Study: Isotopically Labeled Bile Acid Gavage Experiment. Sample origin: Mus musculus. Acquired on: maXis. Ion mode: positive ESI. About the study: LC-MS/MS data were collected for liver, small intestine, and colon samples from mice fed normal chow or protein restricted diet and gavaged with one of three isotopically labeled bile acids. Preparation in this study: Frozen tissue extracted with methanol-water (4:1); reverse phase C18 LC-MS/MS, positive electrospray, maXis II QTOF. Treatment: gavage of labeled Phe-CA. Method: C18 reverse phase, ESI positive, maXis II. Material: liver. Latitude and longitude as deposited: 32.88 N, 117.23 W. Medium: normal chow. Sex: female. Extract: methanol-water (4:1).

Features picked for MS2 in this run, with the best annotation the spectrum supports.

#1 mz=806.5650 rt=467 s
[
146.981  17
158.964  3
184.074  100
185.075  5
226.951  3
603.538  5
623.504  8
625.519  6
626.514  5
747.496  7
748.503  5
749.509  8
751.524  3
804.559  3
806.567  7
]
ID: Peaks explained: 747.496 C43H72O8P+, 603.538 C39H71O4+, 184.074 C5H15NO4P+. C46H81NO8P+; most likely C46H80NO8P as [M+H]+. No structure assigned. Likely class: Glycerophospholipids. Confidence 0.93.

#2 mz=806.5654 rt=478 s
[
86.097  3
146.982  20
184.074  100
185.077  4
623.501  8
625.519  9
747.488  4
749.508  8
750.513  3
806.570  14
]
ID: Fragments: 623.501 C34H72O7P+, 184.074 C5H15NO4P+. C46H81NO8P+; most likely C46H80NO8P as [M+H]+. No structure assigned. Likely class: Glycerophospholipids. Confidence 0.94.

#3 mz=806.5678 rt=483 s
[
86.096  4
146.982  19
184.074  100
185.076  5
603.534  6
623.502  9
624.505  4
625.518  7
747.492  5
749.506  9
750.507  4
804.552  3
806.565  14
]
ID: C46H81NO8P+; most likely C46H80NO8P as [M+H]+. No structure assigned. Likely class: Glycerophospholipids. Confidence 0.94.

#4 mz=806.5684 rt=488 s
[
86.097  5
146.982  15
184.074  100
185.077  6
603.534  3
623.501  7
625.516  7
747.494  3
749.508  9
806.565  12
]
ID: Fragment formulas: 623.501 C34H72O7P+, 184.074 C5H15NO4P+. C46H81NO8P+; most likely C46H80NO8P as [M+H]+. No structure assigned. Likely class: Glycerophospholipids. Confidence 0.95.

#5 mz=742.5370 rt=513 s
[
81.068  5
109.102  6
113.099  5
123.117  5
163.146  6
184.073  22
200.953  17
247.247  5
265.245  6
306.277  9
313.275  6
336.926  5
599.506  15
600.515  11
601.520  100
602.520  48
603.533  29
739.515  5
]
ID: Fragments: 601.520 C39H69O4+, 599.506 C39H67O4+, 184.073 C5H15NO4P+. Ion formula C41H77NO8P+; adduct and structure open. Likely class: Glycerophospholipids. Confidence 0.99.

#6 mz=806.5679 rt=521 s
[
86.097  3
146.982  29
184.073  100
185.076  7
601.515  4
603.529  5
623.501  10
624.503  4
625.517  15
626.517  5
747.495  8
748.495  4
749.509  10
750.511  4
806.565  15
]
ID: C46H81NO8P+; most likely C46H80NO8P as [M+H]+. No structure assigned. Likely class: Glycerophospholipids. Confidence 0.94.

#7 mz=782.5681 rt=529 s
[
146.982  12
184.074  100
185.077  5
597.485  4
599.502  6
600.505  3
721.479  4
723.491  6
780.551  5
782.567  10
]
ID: Assigned ions: 599.502 C37H68NaO4+, 146.982 C2H5NaO4P+. Ion formula C42H82NNaO8P+; adduct and structure open. Confidence 0.97.

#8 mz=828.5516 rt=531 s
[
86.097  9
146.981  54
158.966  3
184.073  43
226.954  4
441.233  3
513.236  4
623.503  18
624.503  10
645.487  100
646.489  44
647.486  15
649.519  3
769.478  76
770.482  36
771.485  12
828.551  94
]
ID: Peaks explained: 769.478 C43H71NaO8P+, 146.981 C2H5NaO4P+. Ion formula C46H80NNaO8P+; adduct and structure open. Likely class: Glycerophospholipids. Confidence 0.98.

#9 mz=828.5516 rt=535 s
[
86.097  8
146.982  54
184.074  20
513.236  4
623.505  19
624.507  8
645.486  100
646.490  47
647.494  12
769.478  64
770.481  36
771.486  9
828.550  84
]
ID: Fragment formulas: 769.478 C43H71NaO8P+, 623.505 C41H67O4+, 146.982 C2H5NaO4P+, 86.097 C5H12N+. Ion formula C46H80NNaO8P+; adduct and structure open. Confidence 0.98.

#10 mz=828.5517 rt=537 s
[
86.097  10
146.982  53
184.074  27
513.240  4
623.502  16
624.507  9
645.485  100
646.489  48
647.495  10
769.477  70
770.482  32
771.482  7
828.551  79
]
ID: Main product ions: 769.477 C43H71NaO8P+, 146.982 C2H5NaO4P+, 86.097 C5H12N+. Ion formula C46H80NNaO8P+; adduct and structure open. Likely class: Glycerophospholipids. Confidence 0.98.

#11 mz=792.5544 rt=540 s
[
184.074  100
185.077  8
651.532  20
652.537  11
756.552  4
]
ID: Ion formula C45H79NO8P+; adduct and structure open. Confidence 0.97.

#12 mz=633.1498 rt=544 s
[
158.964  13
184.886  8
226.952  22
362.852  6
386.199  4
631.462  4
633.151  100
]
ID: Unassigned.

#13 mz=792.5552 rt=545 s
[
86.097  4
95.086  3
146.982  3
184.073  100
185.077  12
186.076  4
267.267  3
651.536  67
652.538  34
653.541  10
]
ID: Ion formula C45H79NO8P+; adduct and structure open. Confidence 0.97.

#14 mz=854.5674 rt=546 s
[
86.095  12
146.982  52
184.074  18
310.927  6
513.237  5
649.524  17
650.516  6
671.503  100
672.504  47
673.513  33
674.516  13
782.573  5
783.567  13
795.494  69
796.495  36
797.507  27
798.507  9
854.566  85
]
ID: Main product ions: 795.494 C45H73NaO8P+, 783.567 C46H81NaO6P+, 146.982 C2H5NaO4P+. C48H82NNaO8P+; most likely C48H82NO8P as [M+Na]+. No structure assigned. Confidence 0.94.

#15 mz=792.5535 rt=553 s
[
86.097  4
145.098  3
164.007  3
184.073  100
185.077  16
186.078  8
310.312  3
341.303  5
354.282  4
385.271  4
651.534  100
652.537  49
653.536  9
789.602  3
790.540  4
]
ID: Fragment formulas: 184.073 C5H15NO4P+, 86.097 C5H12N+. Ion formula C45H79NO8P+; adduct and structure open. Confidence 0.97.

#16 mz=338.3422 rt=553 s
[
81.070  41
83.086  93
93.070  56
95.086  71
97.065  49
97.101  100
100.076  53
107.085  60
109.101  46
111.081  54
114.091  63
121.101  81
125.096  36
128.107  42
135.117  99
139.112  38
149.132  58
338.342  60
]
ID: Fragment formulas: 135.117 C10H15+, 121.101 C9H13+, 97.101 C7H13+, 83.086 C6H11+. Ion formula C22H44NO+; adduct and structure open. Confidence 1.00.

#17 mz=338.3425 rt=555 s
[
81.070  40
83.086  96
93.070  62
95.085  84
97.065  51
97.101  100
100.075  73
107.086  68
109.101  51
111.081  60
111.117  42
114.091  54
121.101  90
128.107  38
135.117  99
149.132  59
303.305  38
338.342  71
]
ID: Ion formula C22H44NO+; adduct and structure open. Confidence 1.00.

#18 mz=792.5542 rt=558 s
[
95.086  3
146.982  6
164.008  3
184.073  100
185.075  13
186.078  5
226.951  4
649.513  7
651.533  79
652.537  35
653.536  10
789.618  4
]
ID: Ion formula C45H79NO8P+; adduct and structure open. Likely class: Glycerophospholipids. Confidence 0.97.

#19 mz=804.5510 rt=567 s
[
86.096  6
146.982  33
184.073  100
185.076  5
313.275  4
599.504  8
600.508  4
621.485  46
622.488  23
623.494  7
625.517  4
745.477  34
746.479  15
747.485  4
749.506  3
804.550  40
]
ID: Peaks explained: 745.477 C41H71NaO8P+, 146.982 C2H5NaO4P+, 86.096 C5H12N+. Ion formula C44H80NNaO8P+; adduct and structure open. Confidence 0.98.

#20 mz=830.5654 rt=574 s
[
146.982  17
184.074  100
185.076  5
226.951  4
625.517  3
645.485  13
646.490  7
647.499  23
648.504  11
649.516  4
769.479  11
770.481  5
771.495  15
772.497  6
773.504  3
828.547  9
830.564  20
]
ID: Fragment formulas: 771.495 C43H73NaO8P+, 647.499 C34H73NaO7P+, 146.982 C2H5NaO4P+. Ion formula C46H82NNaO8P+; adduct and structure open. Confidence 0.94.

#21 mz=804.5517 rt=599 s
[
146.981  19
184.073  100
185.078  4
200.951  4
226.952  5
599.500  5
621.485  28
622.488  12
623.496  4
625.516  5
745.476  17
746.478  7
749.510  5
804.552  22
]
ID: Peaks explained: 749.510 C41H75NaO8P+, 599.500 C37H68NaO4+, 146.981 C2H5NaO4P+. Ion formula C44H80NNaO8P+; adduct and structure open. Confidence 0.98.

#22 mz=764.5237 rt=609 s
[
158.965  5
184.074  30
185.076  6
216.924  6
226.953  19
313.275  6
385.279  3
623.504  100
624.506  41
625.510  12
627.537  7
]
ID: Peaks explained: 627.537 C41H71O4+, 184.074 C5H15NO4P+. Ion formula C43H75NO8P+; adduct and structure open. Confidence 0.97.

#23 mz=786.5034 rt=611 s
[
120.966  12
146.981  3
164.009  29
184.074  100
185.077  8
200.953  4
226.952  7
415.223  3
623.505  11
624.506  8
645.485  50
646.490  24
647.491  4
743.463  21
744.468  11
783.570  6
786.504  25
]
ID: Fragments: 743.463 C41H69NaO8P+, 623.505 C41H67O4+, 164.009 C2H8NNaO4P+. Ion formula C43H74NNaO8P+; adduct and structure open. Confidence 0.98.

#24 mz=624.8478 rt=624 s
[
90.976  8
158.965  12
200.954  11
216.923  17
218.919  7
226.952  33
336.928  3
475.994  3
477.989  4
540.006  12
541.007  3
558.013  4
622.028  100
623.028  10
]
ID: No confident match or formula.

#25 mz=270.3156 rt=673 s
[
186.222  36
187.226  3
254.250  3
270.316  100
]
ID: Ion formula C18H40N+; adduct and structure open. Confidence 0.99.
